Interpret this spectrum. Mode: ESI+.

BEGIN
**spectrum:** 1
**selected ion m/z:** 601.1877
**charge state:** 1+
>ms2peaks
(601.1870,100) "C28H34NaO13+ (precursor)";
(513.1349,12) "C24H26NaO11+ loss of C4H8O2";
(347.1095,7) "C16H20NaO7+";
(277.0670,6) "C12H14NaO6+";
(193.0491,6) "C10H9O4+";
(149.0221,4) "C8H5O3+";
(514.1358,3)
END
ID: Ion C28H34NaO13+, likely [M+Na]+ of C28H34O13; structure open. Elutes at 731 s.
Possible structures for C28H34O13 [M+Na]+ (probability): O=C(OCCOCCO)c1ccccc1C(=O)OCCOCCOC(=O)c1ccccc1C(=O)OCCOCCO, p=0.23; O=C(OCCOCCO)c1ccc(C(=O)OCCOCCOC(=O)c2ccc(C(=O)OCCOCCO)cc2)cc1 (in silico), p=0.14; O=C(OCCOCCO)c1cccc(C(=O)OCCOCCOC(=O)c2cccc(C(=O)OCCOCCO)c2)c1 (in silico), p=0.03; other, p=0.60

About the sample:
Source given for the study: environmental samples
Instrument: Q Exactive
Preparation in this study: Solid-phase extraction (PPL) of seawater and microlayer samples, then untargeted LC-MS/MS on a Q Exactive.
Run details: extract: solid-phase extraction (PPL); setting: seaspray mesocosm; material: dissolved organic matter
Title: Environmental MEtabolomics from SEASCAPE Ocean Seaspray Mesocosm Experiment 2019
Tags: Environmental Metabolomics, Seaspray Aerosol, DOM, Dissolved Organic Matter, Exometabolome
